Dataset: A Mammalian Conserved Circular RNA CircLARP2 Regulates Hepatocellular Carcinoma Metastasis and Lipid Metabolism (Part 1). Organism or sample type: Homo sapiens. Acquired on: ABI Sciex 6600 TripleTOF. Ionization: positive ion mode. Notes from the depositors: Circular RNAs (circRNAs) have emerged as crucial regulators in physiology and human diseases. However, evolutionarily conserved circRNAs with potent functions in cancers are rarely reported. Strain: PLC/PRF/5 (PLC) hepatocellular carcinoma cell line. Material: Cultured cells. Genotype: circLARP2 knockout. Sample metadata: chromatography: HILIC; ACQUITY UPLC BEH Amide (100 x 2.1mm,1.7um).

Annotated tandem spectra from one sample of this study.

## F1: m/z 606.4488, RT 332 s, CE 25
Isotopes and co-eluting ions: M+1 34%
184.0730 100 C5H15NO4P+,
288.9214 5,
606.4455 4 C32H65NO7P+ (precursor)
ID: C32H65NO7P+; most likely C32H64NO7P as [M+H]+. No structure assigned.

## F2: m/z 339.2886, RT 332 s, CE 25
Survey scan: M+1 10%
80.9480 3,
81.0703 8 C6H9+,
82.9452 2,
83.0860 9 C6H11+,
85.1012 1 C6H13+,
90.9768 4,
95.0857 9 C7H11+,
96.0889 2,
97.0647 2 C6H9O+,
97.1016 7 C7H13+,
104.9882 1,
107.0856 2 C8H11+,
109.1010 6 C8H13+,
111.0806 1 C7H11O+,
111.1166 4 C8H15+,
121.1012 6 C9H13+,
123.1164 4 C9H15+,
135.1161 5 C10H15+,
137.1316 2 C10H17+,
139.1111 2 C9H15O+,
146.0898 1,
149.1324 4 C11H17+ (loss of C10H22O3),
160.9609 1,
163.1469 2,
213.8989 4,
247.2410 1,
261.2195 2,
265.2527 2 C18H33O+ (loss of C3H6O2),
279.2313 4 C18H31O2+ (loss of C3H8O),
292.8755 1,
297.8781 1,
298.3047 2,
301.8522 2,
304.3063 3,
322.3184 4,
339.2877 100 C21H39O3+ (precursor)
ID: Composition C21H39O3+; not identified further.

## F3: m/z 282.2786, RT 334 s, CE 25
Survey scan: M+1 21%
81.0703 6 C6H9+,
83.0859 11 C6H11+ (loss of C12H25NO),
85.1016 3 C6H13+ (loss of C12H23NO),
90.9770 3,
95.0858 8 C7H11+ (loss of C11H25NO),
97.0650 3 C6H9O+ (loss of C12H27N),
97.1015 13 C7H13+ (loss of C11H23NO),
100.0758 5 C5H10NO+ (loss of C13H26),
107.0857 3 C8H11+ (loss of C10H25NO),
109.1013 6 C8H13+ (loss of C10H23NO),
111.0806 5 C7H11O+ (loss of C11H25N),
111.1170 9 C8H15+ (loss of C10H21NO),
114.0914 7 C6H12NO+ (loss of C12H24),
121.1011 6 C9H13+ (loss of C9H23NO),
123.1165 4 C9H15+ (loss of C9H21NO),
125.0960 3 C8H13O+ (loss of C10H23N),
125.1322 3 C9H17+ (loss of C9H19NO),
128.1068 5 C7H14NO+ (loss of C11H22),
135.1166 8 C10H15+ (loss of C8H21NO),
137.1324 3 C10H17+ (loss of C8H19NO),
139.1115 3 C9H15O+ (loss of C9H21N),
142.1224 3 C8H16NO+ (loss of C10H20),
149.1321 7 C11H17+ (loss of C7H19NO),
151.1476 2 C11H19+ (loss of C7H17NO),
153.1272 2 C10H17O+ (loss of C8H19N),
156.1382 3 C9H18NO+ (loss of C9H18),
163.1477 5,
165.1634 2 C12H21+ (loss of C6H15NO),
167.1421 2,
170.1533 2 C10H20NO+ (loss of C8H16),
177.1637 3,
184.1685 2,
191.1784 2,
247.2415 23 C18H31+ (loss of H2O + NH3),
265.2520 20 C18H33O+ (loss of NH3),
282.2784 100 C18H36NO+ (precursor)
ID: Lipid FA 18:1 amide (C18H35NO, [M+H]+), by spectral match.

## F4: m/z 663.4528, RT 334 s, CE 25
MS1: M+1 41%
439.2021 19 C26H32O4P+,
495.2648 100 C30H40O4P+ (loss of C12H24),
551.3272 73 C34H48O4P+ (loss of C8H16),
607.3895 46,
663.4526 13 C42H64O4P+ (precursor)
ID: Tris(2,4-di-tert-butylphenyl)phosphate, C42H63O4P, [M+H]+, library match (level 2). SMILES CC(C)(C)c1ccc(OP(=O)(Oc2ccc(C(C)(C)C)cc2C(C)(C)C)Oc2ccc(C(C)(C)C)cc2C(C)(C)C)c(C(C)(C)C)c1

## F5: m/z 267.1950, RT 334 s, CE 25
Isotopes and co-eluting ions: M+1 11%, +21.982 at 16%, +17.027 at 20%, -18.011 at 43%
81.0703 13 C6H9+ (loss of C10H18O3),
85.0650 8 C5H9O+ (loss of C11H18O2),
90.9771 20,
93.0702 8 C7H9+ (loss of C9H18O3),
95.0858 20 C7H11+ (loss of C9H16O3),
97.1015 7 C7H13+ (loss of C9H14O3),
98.9842 21,
99.0806 9 C6H11O+ (loss of C10H16O2),
100.0757 7,
107.0856 10 C8H11+ (loss of C8H16O3),
109.1015 16 C8H13+ (loss of C8H14O3),
113.0960 8 C7H13O+ (loss of C9H14O2),
119.0852 8 C9H11+ (loss of C7H16O3),
121.1009 10 C9H13+ (loss of C7H14O3),
123.0804 6 C8H11O+ (loss of C8H16O2),
133.1011 10 C10H13+ (loss of C6H14O3),
135.1165 7 C10H15+ (loss of C6H12O3),
137.0958 6 C9H13O+ (loss of C7H14O2),
147.1166 7 C11H15+ (loss of C5H12O3),
151.1120 7 C10H15O+ (loss of C6H12O2),
165.1272 6 C11H17O+ (loss of C5H10O2),
202.8952 9,
203.1792 10 C15H23+ (loss of CH2O2 + H2O),
214.0928 6,
220.9055 42,
226.8965 7,
231.1738 7 C16H23O+ (loss of 2 H2O),
231.2101 6,
235.1685 8 C15H23O2+ (loss of CH4O),
238.9169 9,
239.2002 13 C15H27O2+ (loss of CO),
243.9222 7,
244.9023 10,
249.1534 6,
249.1844 43 C16H25O2+ (loss of H2O),
267.1957 100 C16H27O3+ (precursor)
ID: Composition C16H27O3+; not identified further.

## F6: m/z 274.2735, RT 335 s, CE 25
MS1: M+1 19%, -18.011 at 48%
90.9770 1,
106.0863 1 C4H12NO2+ (loss of C12H24),
256.2634 1 C16H34NO+ (loss of H2O),
274.2733 100 C16H36NO2+ (precursor)
ID: Composition C16H36NO2+; not identified further.
Structure candidates, most likely first: Palmitic acid, CCCCCCCCCCCCCCCC(=O)O as [M+NH4]+ (0.30); Lauryldiethanolamine, CCCCCCCCCCCCN(CCO)CCO as [M+H]+ (0.05); not listed (0.65)

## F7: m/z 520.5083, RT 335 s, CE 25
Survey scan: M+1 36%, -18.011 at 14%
81.0700 4,
83.0859 5 C6H11+,
89.0600 4,
90.9768 5,
95.0856 5 C7H11+,
97.1013 4,
121.1011 4 C9H13+,
135.1167 4 C10H15+,
252.2686 8 C17H34N+,
256.2622 4,
264.2680 81 C18H34N+,
280.2628 32 C18H34NO+,
282.2785 10 C18H36NO+,
300.0626 3,
502.4976 100 C34H64NO+ (loss of H2O),
520.5081 68 C34H66NO2+ (precursor)
ID: Fragments are those of a ceramide. Mass fits Cer 18:1;O2/16:0, C34H67NO3, as [M+H-H2O]+. Double-bond positions are not determined.

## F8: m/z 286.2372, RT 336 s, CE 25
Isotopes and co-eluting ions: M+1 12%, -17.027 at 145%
80.9482 5,
81.0703 5 C6H9+,
90.9768 4,
95.0857 6 C7H11+ (loss of C9H21NO3),
97.0650 3,
121.1014 5 C9H13+ (loss of C7H19NO3),
123.1162 4,
127.1113 4 C8H15O+ (loss of C8H17NO2),
135.1164 3,
141.1271 15 C9H17O+ (loss of C7H15NO2),
155.1427 9 C10H19O+ (loss of C6H13NO2),
205.1945 8 C15H25+ (loss of CH7NO3),
215.1795 11 C16H23+ (loss of H9NO3),
220.9055 7,
223.2051 13 C15H27O+ (loss of CH5NO2),
226.1797 5 C13H24NO2+ (loss of C3H8O),
226.8935 3,
233.1891 15,
240.9111 6,
251.2000 100 C16H27O2+ (loss of H2O + NH3),
269.1772 4,
269.2106 82 C16H29O3+ (loss of NH3),
269.2407 3
ID: C16H32NO3+; most likely C16H28O3 as [M+NH4]+. No structure assigned.

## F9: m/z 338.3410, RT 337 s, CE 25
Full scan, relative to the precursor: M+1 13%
80.9481 4,
81.0703 7 C6H9+,
82.9451 3,
83.0861 10 C6H11+,
85.1013 3 C6H13+,
86.0601 2 C4H8NO+,
90.9767 4,
95.0858 8 C7H11+,
97.0647 2 C6H9O+,
97.1015 13 C7H13+,
100.0756 6 C5H10NO+,
107.0856 2 C8H11+,
109.1013 7 C8H13+,
111.0807 4 C7H11O+,
111.1166 10 C8H15+,
114.0912 6 C6H12NO+,
121.1009 5 C9H13+,
123.1164 5 C9H15+,
125.0958 2 C8H13O+,
125.1325 2 C9H17+,
128.1070 4 C7H14NO+,
135.1170 8 C10H15+,
137.1320 2 C10H17+,
142.1219 3 C8H16NO+ (loss of C14H28),
149.1320 5 C11H17+ (loss of C11H27NO),
153.1266 2 C10H17O+ (loss of C12H27N),
163.1481 4 C12H19+ (loss of C10H25NO),
177.1626 2,
184.1698 2 C11H22NO+ (loss of C11H22),
226.2170 2 C14H28NO+ (loss of C8H16),
247.2423 2,
268.2629 2 C17H34NO+ (loss of C5H10),
282.2782 2,
303.3040 15 C22H39+ (loss of H2O + NH3),
321.3151 20 C22H41O+ (loss of NH3),
338.3411 100 C22H44NO+ (precursor)
ID: C22H44NO+; most likely C22H43NO as [M+H]+. No structure assigned.

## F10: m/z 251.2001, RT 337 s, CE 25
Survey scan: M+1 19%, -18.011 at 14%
79.0548 5 C6H7+ (loss of C10H20O2),
80.9481 4,
81.0702 8 C6H9+ (loss of C10H18O2),
85.0653 4 C5H9O+ (loss of C11H18O),
85.1014 4 C6H13+ (loss of C10H14O2),
93.0701 7 C7H9+ (loss of C9H18O2),
95.0494 3 C6H7O+ (loss of C10H20O),
95.0857 9 C7H11+ (loss of C9H16O2),
97.0650 6 C6H9O+ (loss of C10H18O),
99.0806 4 C6H11O+ (loss of C10H16O),
107.0855 7 C8H11+ (loss of C8H16O2),
109.1014 7 C8H13+ (loss of C8H14O2),
113.0960 7 C7H13O+ (loss of C9H14O),
119.0855 8 C9H11+ (loss of C7H16O2),
121.0645 3 C8H9O+ (loss of C8H18O),
121.1010 12 C9H13+ (loss of C7H14O2),
123.1166 5 C9H15+ (loss of C7H12O2),
127.1118 7 C8H15O+ (loss of C8H12O),
131.0854 5 C10H11+ (loss of C6H16O2),
133.1010 9 C10H13+ (loss of C6H14O2),
135.0802 10 C9H11O+ (loss of C7H16O),
135.1168 7 C10H15+ (loss of C6H12O2),
141.1271 5 C9H17O+ (loss of C7H10O),
145.1011 4,
147.1164 5 C11H15+ (loss of C5H12O2),
149.0959 5 C10H13O+ (loss of C6H14O),
149.1319 5 C11H17+ (loss of C5H10O2),
155.1428 3 C10H19O+ (loss of C6H8O),
159.1164 5,
167.1430 4 C11H19O+ (loss of C5H8O),
173.1322 3 C13H17+ (loss of C3H10O2),
191.1790 4 C14H23+ (loss of C2H4O2),
205.1953 3 C15H25+ (loss of CH2O2),
215.1789 22 C16H23+ (loss of 2 H2O),
233.1895 23 C16H25O+ (loss of H2O),
251.1999 100 C16H27O2+ (precursor)
ID: Composition C16H27O2+; not identified further.

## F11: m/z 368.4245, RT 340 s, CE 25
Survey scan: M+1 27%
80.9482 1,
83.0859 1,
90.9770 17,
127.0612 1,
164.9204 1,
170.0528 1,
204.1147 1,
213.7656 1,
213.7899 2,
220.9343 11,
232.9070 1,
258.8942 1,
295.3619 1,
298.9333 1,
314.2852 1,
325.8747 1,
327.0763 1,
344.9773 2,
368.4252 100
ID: No confident match or formula.

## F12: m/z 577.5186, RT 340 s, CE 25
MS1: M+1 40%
81.0703 13 C6H9+,
83.0859 14 C6H11+,
85.1011 8 C6H13+,
90.9767 8,
95.0857 22 C7H11+,
97.1011 11 C7H13+,
109.1014 13 C8H13+,
111.1168 4 C8H15+,
121.1009 10 C9H13+,
123.1166 7 C9H15+,
135.1164 7 C10H15+,
137.1320 4 C10H17+,
149.1317 3 C11H17+,
200.9669 3,
216.0392 3,
220.9330 3,
239.0952 5,
239.2358 9,
247.2423 4 C18H31+,
265.2507 11,
288.9195 4,
330.8411 3,
355.0696 4,
441.8200 3,
446.3506 3,
577.5161 100 C37H69O4+ (precursor)
ID: Composition C37H69O4+; not identified further.
